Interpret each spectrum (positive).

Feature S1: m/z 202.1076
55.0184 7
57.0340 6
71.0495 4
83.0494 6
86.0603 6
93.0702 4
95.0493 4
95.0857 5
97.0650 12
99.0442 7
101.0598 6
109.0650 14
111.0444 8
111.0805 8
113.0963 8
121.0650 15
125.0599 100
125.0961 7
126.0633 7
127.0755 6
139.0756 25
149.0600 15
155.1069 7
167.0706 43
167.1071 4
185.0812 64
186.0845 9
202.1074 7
Composition C9H16NO4+; not identified further. Confidence 1.00. Retention 50 s.
Peak assignments: 202.1074 = precursor; 185.0812 = C9H13O4+ (loss of NH3); 167.0706 = C9H11O3+ (loss of H2O + NH3); 149.0600 = C9H9O2+ (loss of 2 H2O + NH3); 139.0756 = C8H11O2+ (loss of CH5NO2); 127.0755 = C7H11O2+ (loss of C2H5NO2); 125.0599 = C7H9O2+ (loss of C2H7NO2); 121.0650 = C8H9O+ (loss of CH7NO3); 113.0963 = C7H13O+ (loss of C2H3NO3); 111.0805 = C7H11O+ (loss of C2H5NO3); 111.0444 = C6H7O2+ (loss of C3H9NO2); 109.0650 = C7H9O+ (loss of C2H7NO3); 101.0598 = C5H9O2+; 99.0442 = C5H7O2+; 97.0650 = C6H9O+; 95.0857 = C7H11+; 95.0493 = C6H7O+; 83.0494 = C5H7O+; 71.0495 = C4H7O+; 57.0340 = C3H5O+; 55.0184 = C3H3O+

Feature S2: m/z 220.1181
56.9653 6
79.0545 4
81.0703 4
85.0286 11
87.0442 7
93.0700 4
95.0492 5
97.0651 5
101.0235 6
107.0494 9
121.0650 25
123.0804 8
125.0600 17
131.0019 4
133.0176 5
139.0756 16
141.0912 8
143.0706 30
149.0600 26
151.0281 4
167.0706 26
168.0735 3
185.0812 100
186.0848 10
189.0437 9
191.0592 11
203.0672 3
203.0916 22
Likely formula C9H14O5 ([M+NH4]+, ion C9H18NO5+). Confidence 0.97. Retention 36 s.
Peak assignments: 203.0916 = C9H15O5+ (loss of NH3); 185.0812 = C9H13O4+ (loss of H2O + NH3); 167.0706 = C9H11O3+ (loss of 2 H2O + NH3); 149.0600 = C9H9O2+ (loss of H9NO3); 143.0706 = C7H11O3+ (loss of C2H7NO2); 141.0912 = C8H13O2+ (loss of CH5NO3); 139.0756 = C8H11O2+ (loss of CH7NO3); 125.0600 = C7H9O2+ (loss of C2H9NO3); 121.0650 = C8H9O+ (loss of CH9NO4); 107.0494 = C7H7O+; 101.0235 = C4H5O3+; 97.0651 = C6H9O+; 95.0492 = C6H7O+; 93.0700 = C7H9+; 87.0442 = C4H7O2+; 85.0286 = C4H5O2+; 79.0545 = C6H7+
Candidates for C9H14O5 [M+NH4]+, with the chance of each: 4% 3-hydroxy-4-(6-oxooxan-2-yl)butanoic acid, O=C(O)CC(O)CC1CCCC(=O)O1; 4% 4-oxononanedioic acid, O=C(O)CCCCC(=O)CCC(=O)O; 3% O=C(O)CCC1CCC(CC(=O)O)O1 (in silico); 89% other

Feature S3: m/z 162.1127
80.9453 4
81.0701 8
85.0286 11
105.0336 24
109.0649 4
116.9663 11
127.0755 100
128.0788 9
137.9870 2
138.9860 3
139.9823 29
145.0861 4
Likely formula C7H12O3 ([M+NH4]+, ion C7H16NO3+). Confidence 0.95. Retention 35 s.
Peak assignments: 145.0861 = C7H13O3+ (loss of NH3); 127.0755 = C7H11O2+ (loss of H2O + NH3); 109.0649 = C7H9O+ (loss of 2 H2O + NH3); 85.0286 = C4H5O2+ (loss of C3H11NO); 81.0701 = C6H9+ (loss of CH7NO3)

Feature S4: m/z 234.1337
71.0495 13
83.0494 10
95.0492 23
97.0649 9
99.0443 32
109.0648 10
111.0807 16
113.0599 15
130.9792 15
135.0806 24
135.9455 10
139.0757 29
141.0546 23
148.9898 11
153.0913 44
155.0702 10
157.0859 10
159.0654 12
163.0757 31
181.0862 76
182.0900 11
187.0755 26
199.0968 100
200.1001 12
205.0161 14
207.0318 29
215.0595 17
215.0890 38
Likely formula C10H16O5 ([M+NH4]+, ion C10H20NO5+). Confidence 0.98. Retention 39 s.
Peak assignments: 199.0968 = C10H15O4+ (loss of H2O + NH3); 181.0862 = C10H13O3+ (loss of 2 H2O + NH3); 163.0757 = C10H11O2+ (loss of H9NO3); 159.0654 = C7H11O4+ (loss of C3H9NO); 157.0859 = C8H13O3+ (loss of C2H7NO2); 155.0702 = C8H11O3+ (loss of C2H9NO2); 153.0913 = C9H13O2+ (loss of CH7NO3); 141.0546 = C7H9O3+ (loss of C3H11NO2); 139.0757 = C8H11O2+ (loss of C2H9NO3); 135.0806 = C9H11O+ (loss of CH9NO4); 113.0599 = C6H9O2+; 111.0807 = C7H11O+; 109.0648 = C7H9O+; 99.0443 = C5H7O2+; 97.0649 = C6H9O+; 95.0492 = C6H7O+; 83.0494 = C5H7O+; 71.0495 = C4H7O+

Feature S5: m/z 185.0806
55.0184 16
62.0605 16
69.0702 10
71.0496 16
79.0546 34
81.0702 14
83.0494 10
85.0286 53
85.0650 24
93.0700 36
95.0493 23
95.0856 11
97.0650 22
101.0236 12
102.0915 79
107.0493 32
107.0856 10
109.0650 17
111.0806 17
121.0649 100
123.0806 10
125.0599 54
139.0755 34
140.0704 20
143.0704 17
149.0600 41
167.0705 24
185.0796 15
Composition C9H13O4+; not identified further. Confidence 1.00. Retention 36 s.
Peak assignments: 185.0796 = precursor; 167.0705 = C9H11O3+ (loss of H2O); 149.0600 = C9H9O2+ (loss of 2 H2O); 143.0704 = C7H11O3+ (loss of C2H2O); 139.0755 = C8H11O2+ (loss of CH2O2); 125.0599 = C7H9O2+ (loss of C2H4O2); 121.0649 = C8H9O+ (loss of CH2O2 + H2O); 111.0806 = C7H11O+ (loss of C2H2O3); 109.0650 = C7H9O+ (loss of C2H4O3); 107.0856 = C8H11+ (loss of CH2O4); 107.0493 = C7H7O+ (loss of C2H6O3); 101.0236 = C4H5O3+ (loss of C5H8O); 97.0650 = C6H9O+ (loss of C3H4O3); 95.0856 = C7H11+ (loss of C2H2O4); 95.0493 = C6H7O+ (loss of C3H6O3); 93.0700 = C7H9+ (loss of C2H4O4); 85.0650 = C5H9O+; 85.0286 = C4H5O2+; 83.0494 = C5H7O+; 81.0702 = C6H9+; 79.0546 = C6H7+; 71.0496 = C4H7O+; 69.0702 = C5H9+; 55.0184 = C3H3O+

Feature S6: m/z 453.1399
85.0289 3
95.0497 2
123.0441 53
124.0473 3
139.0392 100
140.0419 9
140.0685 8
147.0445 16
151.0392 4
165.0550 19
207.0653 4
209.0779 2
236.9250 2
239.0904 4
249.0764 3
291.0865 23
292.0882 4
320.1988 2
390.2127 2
Likely formula C21H24O11 ([M+H]+, ion C21H25O11+). Confidence 0.99. Retention 44 s.
Peak assignments: 291.0865 = C15H15O6+; 239.0904 = C12H15O5+; 207.0653 = C11H11O4+; 165.0550 = C9H9O3+; 147.0445 = C9H7O2+; 139.0392 = C7H7O3+; 123.0441 = C7H7O2+
Candidates for C21H24O11 [M+H]+, with the chance of each: 50% Catechin 7-O-glucopyranoside, OCC1OC(Oc2cc(O)c3c(c2)OC(c2ccc(O)c(O)c2)C(O)C3)C(O)C(O)C1O; 17% Catechin-5-O-glucoside, OCC1OC(Oc2cc(O)cc3c2CC(O)C(c2ccc(O)c(O)c2)O3)C(O)C(O)C1O; 7% Catechin 4'-O-glucopyranoside, OCC1OC(Oc2ccc(C3Oc4cc(O)cc(O)c4CC3O)cc2O)C(O)C(O)C1O; 5% Catechin 3'-glucoside, OCC1OC(Oc2cc(C3Oc4cc(O)cc(O)c4CC3O)ccc2O)C(O)C(O)C1O; 21% other

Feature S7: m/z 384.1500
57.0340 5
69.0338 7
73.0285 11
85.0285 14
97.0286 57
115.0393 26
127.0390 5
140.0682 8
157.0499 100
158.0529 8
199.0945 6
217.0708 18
Likely formula C14H22O11 ([M+NH4]+, ion C14H26NO11+). Class: Organooxygen compounds. Confidence 0.99. Retention 38 s.
Peak assignments: 217.0708 = C9H13O6+; 157.0499 = C7H9O4+; 127.0390 = C6H7O3+; 115.0393 = C5H7O3+; 97.0286 = C5H5O2+; 85.0285 = C4H5O2+; 73.0285 = C3H5O2+; 69.0338 = C4H5O+; 57.0340 = C3H5O+

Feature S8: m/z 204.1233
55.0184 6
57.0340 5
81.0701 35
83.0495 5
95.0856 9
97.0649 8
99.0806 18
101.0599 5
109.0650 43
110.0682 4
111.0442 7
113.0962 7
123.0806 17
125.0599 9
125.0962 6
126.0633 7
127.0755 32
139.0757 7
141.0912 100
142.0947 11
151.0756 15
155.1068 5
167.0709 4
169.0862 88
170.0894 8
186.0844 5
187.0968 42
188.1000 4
Likely formula C9H14O4 ([M+NH4]+, ion C9H18NO4+). Confidence 0.91. Retention 50 s.
Peak assignments: 187.0968 = C9H15O4+ (loss of NH3); 169.0862 = C9H13O3+ (loss of H2O + NH3); 151.0756 = C9H11O2+ (loss of 2 H2O + NH3); 141.0912 = C8H13O2+ (loss of CH5NO2); 139.0757 = C8H11O2+ (loss of CH7NO2); 127.0755 = C7H11O2+ (loss of C2H7NO2); 125.0599 = C7H9O2+ (loss of C2H9NO2); 113.0962 = C7H13O+ (loss of C2H5NO3); 111.0442 = C6H7O2+ (loss of C3H11NO2); 109.0650 = C7H9O+ (loss of C2H9NO3); 101.0599 = C5H9O2+; 99.0806 = C6H11O+; 97.0649 = C6H9O+; 95.0856 = C7H11+; 83.0495 = C5H7O+; 81.0701 = C6H9+; 57.0340 = C3H5O+; 55.0184 = C3H3O+

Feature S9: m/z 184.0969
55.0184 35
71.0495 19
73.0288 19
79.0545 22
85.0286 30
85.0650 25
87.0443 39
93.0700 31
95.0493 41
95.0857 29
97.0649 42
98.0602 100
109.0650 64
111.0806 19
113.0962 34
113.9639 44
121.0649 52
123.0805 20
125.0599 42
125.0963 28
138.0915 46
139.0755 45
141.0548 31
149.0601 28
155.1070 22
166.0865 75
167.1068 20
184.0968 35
Composition C9H14NO3+; not identified further. Confidence 0.99. Retention 42 s.
Peak assignments: 184.0968 = precursor; 166.0865 = C9H12NO2+ (loss of H2O); 149.0601 = C9H9O2+ (loss of H2O + NH3); 141.0548 = C7H9O3+ (loss of C2H5N); 139.0755 = C8H11O2+ (loss of CH3NO); 138.0915 = C8H12NO+ (loss of CH2O2); 125.0599 = C7H9O2+ (loss of C2H5NO); 121.0649 = C8H9O+ (loss of CH5NO2); 113.0962 = C7H13O+ (loss of C2HNO2); 111.0806 = C7H11O+ (loss of C2H3NO2); 109.0650 = C7H9O+ (loss of C2H5NO2); 98.0602 = C5H8NO+ (loss of C4H6O2); 97.0649 = C6H9O+ (loss of C3H5NO2); 95.0857 = C7H11+ (loss of C2H3NO3); 95.0493 = C6H7O+ (loss of C3H7NO2); 93.0700 = C7H9+ (loss of C2H5NO3); 87.0443 = C4H7O2+ (loss of C5H7NO); 85.0650 = C5H9O+ (loss of C4H5NO2); 85.0286 = C4H5O2+ (loss of C5H9NO); 79.0545 = C6H7+; 73.0288 = C3H5O2+; 71.0495 = C4H7O+; 55.0184 = C3H3O+

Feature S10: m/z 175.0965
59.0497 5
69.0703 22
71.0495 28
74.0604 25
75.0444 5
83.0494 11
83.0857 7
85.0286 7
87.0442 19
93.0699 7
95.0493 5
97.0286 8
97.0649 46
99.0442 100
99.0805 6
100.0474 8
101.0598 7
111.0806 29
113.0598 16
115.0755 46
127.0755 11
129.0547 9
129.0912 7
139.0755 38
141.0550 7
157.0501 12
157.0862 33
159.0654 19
Composition C8H15O4+; not identified further. Confidence 0.99. Retention 33 s.
Peak assignments: 159.0654 = C7H11O4+ (loss of CH4); 157.0862 = C8H13O3+ (loss of H2O); 141.0550 = C7H9O3+ (loss of CH6O); 139.0755 = C8H11O2+ (loss of 2 H2O); 129.0912 = C7H13O2+ (loss of CH2O2); 129.0547 = C6H9O3+ (loss of C2H6O); 127.0755 = C7H11O2+ (loss of CH4O2); 115.0755 = C6H11O2+ (loss of C2H4O2); 113.0598 = C6H9O2+ (loss of C2H6O2); 111.0806 = C7H11O+ (loss of CH2O2 + H2O); 101.0598 = C5H9O2+ (loss of C3H6O2); 99.0805 = C6H11O+ (loss of C2H4O3); 99.0442 = C5H7O2+ (loss of C3H8O2); 97.0649 = C6H9O+ (loss of C2H6O3); 97.0286 = C5H5O2+ (loss of C3H10O2); 95.0493 = C6H7O+ (loss of C2H8O3); 93.0699 = C7H9+ (loss of CH6O4); 87.0442 = C4H7O2+ (loss of C4H8O2); 85.0286 = C4H5O2+ (loss of C4H10O2); 83.0857 = C6H11+ (loss of C2H4O4); 83.0494 = C5H7O+ (loss of C3H8O3); 75.0444 = C3H7O2+; 71.0495 = C4H7O+; 69.0703 = C5H9+; 59.0497 = C3H7O+

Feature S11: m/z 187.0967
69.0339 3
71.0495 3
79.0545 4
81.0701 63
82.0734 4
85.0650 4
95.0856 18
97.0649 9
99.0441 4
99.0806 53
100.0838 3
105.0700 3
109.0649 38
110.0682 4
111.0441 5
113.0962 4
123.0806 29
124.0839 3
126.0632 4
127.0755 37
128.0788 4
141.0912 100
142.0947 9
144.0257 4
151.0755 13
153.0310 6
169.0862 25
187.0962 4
Composition C9H15O4+; not identified further. Confidence 1.00. Retention 47 s.
Peak assignments: 187.0962 = precursor; 169.0862 = C9H13O3+ (loss of H2O); 151.0755 = C9H11O2+ (loss of 2 H2O); 141.0912 = C8H13O2+ (loss of CH2O2); 127.0755 = C7H11O2+ (loss of C2H4O2); 111.0441 = C6H7O2+ (loss of C3H8O2); 109.0649 = C7H9O+ (loss of C2H6O3); 99.0806 = C6H11O+ (loss of C3H4O3); 99.0441 = C5H7O2+ (loss of C4H8O2); 97.0649 = C6H9O+ (loss of C3H6O3); 95.0856 = C7H11+ (loss of C2H4O4); 81.0701 = C6H9+

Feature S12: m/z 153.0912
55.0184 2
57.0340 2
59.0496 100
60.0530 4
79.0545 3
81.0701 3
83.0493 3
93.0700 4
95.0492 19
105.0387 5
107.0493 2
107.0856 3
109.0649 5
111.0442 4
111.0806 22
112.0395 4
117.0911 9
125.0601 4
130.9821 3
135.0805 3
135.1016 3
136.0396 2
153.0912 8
Composition C9H13O2+; not identified further. Confidence 0.98. Retention 37 s.
Peak assignments: 153.0912 = precursor; 111.0806 = C7H11O+ (loss of C2H2O); 109.0649 = C7H9O+ (loss of C2H4O); 95.0492 = C6H7O+ (loss of C3H6O); 59.0496 = C3H7O+ (loss of C6H6O)

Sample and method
Source: Homo sapiens
Instrument: Q Exactive
Run details: material: arm skin swab; method: C18 reverse phase, positive ESI, Q Exactive; extract: ethanol-water (9:1); time: day 6
Accession: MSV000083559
